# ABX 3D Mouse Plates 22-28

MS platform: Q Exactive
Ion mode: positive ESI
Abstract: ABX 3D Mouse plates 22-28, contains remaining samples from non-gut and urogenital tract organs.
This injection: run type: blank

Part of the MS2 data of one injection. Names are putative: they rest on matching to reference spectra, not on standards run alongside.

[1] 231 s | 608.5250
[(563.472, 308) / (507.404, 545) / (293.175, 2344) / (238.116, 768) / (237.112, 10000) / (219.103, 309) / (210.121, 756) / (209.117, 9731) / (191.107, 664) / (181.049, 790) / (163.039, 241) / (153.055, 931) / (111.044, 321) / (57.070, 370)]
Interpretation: Tentative composition C37H70NO5+.

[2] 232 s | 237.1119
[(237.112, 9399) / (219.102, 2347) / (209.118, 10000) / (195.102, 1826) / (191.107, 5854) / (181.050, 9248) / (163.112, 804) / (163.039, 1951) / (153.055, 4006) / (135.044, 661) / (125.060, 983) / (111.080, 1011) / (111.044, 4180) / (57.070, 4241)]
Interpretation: Ion formula C13H17O4+; adduct and structure open. Possibly an in-source product of 1.

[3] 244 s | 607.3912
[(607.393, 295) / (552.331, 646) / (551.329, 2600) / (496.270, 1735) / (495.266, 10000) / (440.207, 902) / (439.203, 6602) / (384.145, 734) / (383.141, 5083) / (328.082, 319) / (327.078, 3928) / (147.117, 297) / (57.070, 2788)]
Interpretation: Fragment formulas: 495.266 C30H40O4P+, 439.203 C26H32O4P+. C38H56O4P+; most likely C38H55O4P as [M+H]+. No structure assigned. Class: Organic phosphoric acids and derivatives.
Structure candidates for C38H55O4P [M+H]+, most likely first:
  CC(C)(C)c1ccc(OP(=O)(Oc2ccc(C(C)(C)C)cc2C(C)(C)C)Oc2ccc(C(C)(C)C)cc2C(C)(C)C)cc1 (in silico): 0.15
  (2-tert-butylphenyl) bis(2,4-ditert-butylphenyl) phosphate, CC(C)(C)c1ccc(OP(=O)(Oc2ccccc2C(C)(C)C)Oc2ccc(C(C)(C)C)cc2C(C)(C)C)c(C(C)(C)C)c1: 0.14
  not listed: 0.71

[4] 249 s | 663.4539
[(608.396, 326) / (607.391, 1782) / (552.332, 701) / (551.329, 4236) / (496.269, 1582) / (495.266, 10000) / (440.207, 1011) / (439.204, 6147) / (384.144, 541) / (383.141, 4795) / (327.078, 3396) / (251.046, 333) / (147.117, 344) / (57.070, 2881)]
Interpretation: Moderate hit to Tris(2,4-di-tert-butylphenyl)phosphate, CC(C)(C)c1ccc(OP(=O)(Oc2ccc(C(C)(C)C)cc2C(C)(C)C)Oc2ccc(C(C)(C)C)cc2C(C)(C)C)c(C(C)(C)C)c1; C42H63O4P as [M+H]+. The formula is firmer than the structure. Class: Organic acids and derivatives / Organic phosphoric acids and derivatives.

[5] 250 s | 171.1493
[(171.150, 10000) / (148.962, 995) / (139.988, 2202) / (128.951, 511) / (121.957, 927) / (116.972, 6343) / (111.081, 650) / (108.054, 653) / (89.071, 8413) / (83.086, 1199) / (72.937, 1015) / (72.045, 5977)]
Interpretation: C9H19N2O+; most likely C9H18N2O as [M+H]+. No structure assigned.
Structure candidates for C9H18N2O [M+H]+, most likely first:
  3-Cyclohexyl-1,1-dimethylurea, CN(C)C(=O)NC1CCCCC1: 0.33
  not listed: 0.67

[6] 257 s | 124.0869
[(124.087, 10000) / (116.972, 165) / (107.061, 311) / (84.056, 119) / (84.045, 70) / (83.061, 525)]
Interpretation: Peaks explained: 107.061 C6H7N2+, 84.056 C3H6N3+, 83.061 C4H7N2+. Ion formula C6H10N3+; adduct and structure open. Class: Diazines.

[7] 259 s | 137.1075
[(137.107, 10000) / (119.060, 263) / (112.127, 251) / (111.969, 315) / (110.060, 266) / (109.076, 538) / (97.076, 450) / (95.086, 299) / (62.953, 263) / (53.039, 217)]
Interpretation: Fragments: 109.076 C6H9N2+, 97.076 C5H9N2+, 95.086 C7H11+, 53.039 C4H5+. C8H13N2+; most likely C8H12N2 as [M+H]+. No structure assigned.
Structure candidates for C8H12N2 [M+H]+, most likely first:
  2-ethyl-3,5-dimethylpyrazine, CCc1ncc(C)nc1C: 0.42
  not listed: 0.58

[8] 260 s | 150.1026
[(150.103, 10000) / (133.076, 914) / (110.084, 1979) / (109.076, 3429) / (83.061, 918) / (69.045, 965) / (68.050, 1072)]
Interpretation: Ion formula C8H12N3+; adduct and structure open.

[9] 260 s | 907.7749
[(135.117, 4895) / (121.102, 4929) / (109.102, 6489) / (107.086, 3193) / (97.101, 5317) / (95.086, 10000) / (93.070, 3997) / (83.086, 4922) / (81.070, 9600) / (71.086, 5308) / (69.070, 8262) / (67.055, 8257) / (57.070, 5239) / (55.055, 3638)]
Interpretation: Tentative composition C57H104NaO6+.

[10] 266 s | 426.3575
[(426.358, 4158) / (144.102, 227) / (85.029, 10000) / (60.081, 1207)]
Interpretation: Ion formula C25H48NO4+; adduct and structure open. Class: Fatty Acyls.

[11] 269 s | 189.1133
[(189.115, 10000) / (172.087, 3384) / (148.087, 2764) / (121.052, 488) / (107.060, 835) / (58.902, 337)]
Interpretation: Ion formula C10H13N4+; adduct and structure open.

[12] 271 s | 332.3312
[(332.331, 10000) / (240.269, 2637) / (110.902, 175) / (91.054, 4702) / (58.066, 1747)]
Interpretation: [M]+ of C23H42N: Benzyl-dimethyl-tetradecylammonium, CCCCCCCCCCCCCC[N+](C)(C)Cc1ccccc1, or an isomer much like it. Class: Benzene and substituted derivatives.
Structure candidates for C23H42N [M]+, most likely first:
  Benzyl-dimethyl-tetradecylammonium, CCCCCCCCCCCCCC[N+](C)(C)Cc1ccccc1: 0.48
  not listed: 0.52

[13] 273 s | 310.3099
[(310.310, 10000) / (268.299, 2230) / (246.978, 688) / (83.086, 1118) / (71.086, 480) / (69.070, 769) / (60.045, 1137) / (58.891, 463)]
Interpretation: Assigned ions: 268.299 C18H38N+, 83.086 C6H11+, 71.086 C5H11+, 69.070 C5H9+, 60.045 C2H6NO+. Ion formula C20H40NO+; adduct and structure open.
Structure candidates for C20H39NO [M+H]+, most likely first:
  N-[(Z)-octadec-9-enyl]acetamide, CCCCCCCCC=CCCCCCCCCNC(C)=O: 0.11
  not listed: 0.89

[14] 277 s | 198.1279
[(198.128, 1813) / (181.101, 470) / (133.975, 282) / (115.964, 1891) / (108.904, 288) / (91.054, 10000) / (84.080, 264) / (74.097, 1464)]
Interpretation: Assigned ions: 181.101 C14H13+, 91.054 C7H7+. Ion formula C14H16N+; adduct and structure open. Class: Benzene and substituted derivatives.

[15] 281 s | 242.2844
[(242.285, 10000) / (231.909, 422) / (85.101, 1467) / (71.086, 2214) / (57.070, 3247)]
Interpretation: Ion formula C16H36N+; adduct and structure open. Class: Organonitrogen compounds.

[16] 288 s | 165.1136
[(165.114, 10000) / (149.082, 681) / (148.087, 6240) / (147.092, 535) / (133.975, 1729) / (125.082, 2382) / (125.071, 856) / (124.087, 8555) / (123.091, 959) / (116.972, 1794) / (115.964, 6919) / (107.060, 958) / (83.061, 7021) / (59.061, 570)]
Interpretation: Main product ions: 124.087 C6H10N3+, 83.061 C4H7N2+. Ion formula C8H13N4+; adduct and structure open.

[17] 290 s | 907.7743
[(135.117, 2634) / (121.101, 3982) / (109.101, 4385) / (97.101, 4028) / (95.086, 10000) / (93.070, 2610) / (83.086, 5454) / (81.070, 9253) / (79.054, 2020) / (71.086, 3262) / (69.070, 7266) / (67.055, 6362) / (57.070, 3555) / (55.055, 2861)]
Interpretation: Fragment formulas: 95.086 C7H11+, 81.070 C6H9+. Tentative composition C57H104NaO6+.

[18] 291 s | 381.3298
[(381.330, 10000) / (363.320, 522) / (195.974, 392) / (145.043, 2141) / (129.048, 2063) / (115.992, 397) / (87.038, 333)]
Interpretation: No confident match or formula.

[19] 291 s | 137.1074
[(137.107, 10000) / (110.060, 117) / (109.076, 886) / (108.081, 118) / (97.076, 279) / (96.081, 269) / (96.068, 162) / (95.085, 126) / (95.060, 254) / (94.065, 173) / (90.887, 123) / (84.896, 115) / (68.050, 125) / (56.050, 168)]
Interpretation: Ion formula C8H13N2+; adduct and structure open.

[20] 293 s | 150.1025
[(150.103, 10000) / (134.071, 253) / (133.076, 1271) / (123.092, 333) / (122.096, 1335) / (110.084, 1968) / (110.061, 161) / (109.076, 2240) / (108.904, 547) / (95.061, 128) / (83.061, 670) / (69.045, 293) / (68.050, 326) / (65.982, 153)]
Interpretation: Assigned ions: 133.076 C8H9N2+, 123.092 C7H11N2+, 109.076 C6H9N2+, 83.061 C4H7N2+, 69.045 C3H5N2+, 68.050 C4H6N+. Ion formula C8H12N3+; adduct and structure open.

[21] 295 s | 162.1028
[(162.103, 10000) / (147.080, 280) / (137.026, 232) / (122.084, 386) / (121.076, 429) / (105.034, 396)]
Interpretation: Ion formula C9H12N3+; adduct and structure open.

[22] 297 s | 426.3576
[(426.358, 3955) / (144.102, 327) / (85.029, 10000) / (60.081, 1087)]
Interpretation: Fragments: 85.029 C4H5O2+, 60.081 C3H10N+. Lipid: CAR 18:1 (C25H47NO4, [M+H]+).

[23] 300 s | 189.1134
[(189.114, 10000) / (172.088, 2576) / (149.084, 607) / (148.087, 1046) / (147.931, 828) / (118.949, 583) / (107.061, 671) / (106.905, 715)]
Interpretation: Ion formula C10H13N4+; adduct and structure open.

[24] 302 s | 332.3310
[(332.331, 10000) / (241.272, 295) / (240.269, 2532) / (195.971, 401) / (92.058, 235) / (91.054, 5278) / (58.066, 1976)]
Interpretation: [M]+ of C23H42N: Benzyl-dimethyl-tetradecylammonium, CCCCCCCCCCCCCC[N+](C)(C)Cc1ccccc1, or an isomer much like it. Class: Benzene and substituted derivatives.
Structure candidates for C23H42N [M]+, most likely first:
  Benzyl-dimethyl-tetradecylammonium, CCCCCCCCCCCCCC[N+](C)(C)Cc1ccccc1: 0.48
  not listed: 0.52

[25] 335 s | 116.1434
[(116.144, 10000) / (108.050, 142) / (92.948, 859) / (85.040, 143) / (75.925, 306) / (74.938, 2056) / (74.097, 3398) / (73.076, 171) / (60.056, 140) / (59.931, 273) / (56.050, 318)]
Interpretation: C7H18N+; most likely C7H17N as [M+H]+. No structure assigned. Class: Organonitrogen compounds.
Structure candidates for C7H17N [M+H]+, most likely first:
  N-methyl-N-propan-2-ylpropan-2-amine, CC(C)N(C)C(C)C: 0.08
  Butylisopropylamine, CCCCNC(C)C: 0.03
  not listed: 0.89

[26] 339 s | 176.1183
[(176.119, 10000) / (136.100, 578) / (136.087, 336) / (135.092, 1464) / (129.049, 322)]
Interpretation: Assigned ions: 136.087 C7H10N3+, 135.092 C8H11N2+. Ion formula C10H14N3+; adduct and structure open.

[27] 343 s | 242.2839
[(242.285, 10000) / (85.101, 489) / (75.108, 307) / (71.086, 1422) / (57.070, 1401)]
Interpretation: Ion formula C16H36N+; adduct and structure open. Class: Organonitrogen compounds.

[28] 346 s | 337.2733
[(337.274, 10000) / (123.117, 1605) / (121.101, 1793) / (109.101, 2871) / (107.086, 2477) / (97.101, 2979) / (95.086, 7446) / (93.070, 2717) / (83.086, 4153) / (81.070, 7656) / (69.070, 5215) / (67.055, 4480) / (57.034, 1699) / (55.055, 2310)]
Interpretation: Ion formula C21H37O3+; adduct and structure open.

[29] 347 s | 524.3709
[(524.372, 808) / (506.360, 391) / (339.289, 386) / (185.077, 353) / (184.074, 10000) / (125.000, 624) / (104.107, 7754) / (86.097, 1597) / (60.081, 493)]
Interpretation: LPC 18:0, C26H54NO7P, [M+H]+; lysophosphatidylcholine by its class-specific fragments. The spectrum gives chain length, not branching or attachment site.

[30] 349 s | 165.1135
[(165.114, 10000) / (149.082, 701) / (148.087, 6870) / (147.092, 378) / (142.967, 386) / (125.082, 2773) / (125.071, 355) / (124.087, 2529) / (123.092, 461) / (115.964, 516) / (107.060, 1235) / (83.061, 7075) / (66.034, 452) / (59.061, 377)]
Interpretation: Ion formula C8H13N4+; adduct and structure open.

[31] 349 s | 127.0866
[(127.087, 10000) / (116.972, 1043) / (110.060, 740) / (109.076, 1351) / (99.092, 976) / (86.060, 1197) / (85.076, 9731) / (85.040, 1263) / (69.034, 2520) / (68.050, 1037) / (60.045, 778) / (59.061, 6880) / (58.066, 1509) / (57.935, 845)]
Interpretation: Ion formula C6H11N2O+; adduct and structure open.

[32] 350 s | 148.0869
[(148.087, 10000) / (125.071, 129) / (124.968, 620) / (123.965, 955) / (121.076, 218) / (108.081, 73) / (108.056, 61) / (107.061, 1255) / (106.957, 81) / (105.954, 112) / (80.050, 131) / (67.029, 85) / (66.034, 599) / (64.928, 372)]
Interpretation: Ion formula C8H10N3+; adduct and structure open. Possibly formed in the source.

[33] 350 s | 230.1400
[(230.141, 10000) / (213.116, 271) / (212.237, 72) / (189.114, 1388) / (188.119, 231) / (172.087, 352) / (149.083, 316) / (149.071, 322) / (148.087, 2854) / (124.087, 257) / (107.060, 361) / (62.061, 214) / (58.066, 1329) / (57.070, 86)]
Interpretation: Fragment formulas: 189.114 C10H13N4+, 172.087 C10H10N3+, 149.083 C7H9N4+, 148.087 C8H10N3+, 107.060 C6H7N2+, 58.066 C3H8N+. Ion formula C12H16N5+; adduct and structure open. Class: Diazines.
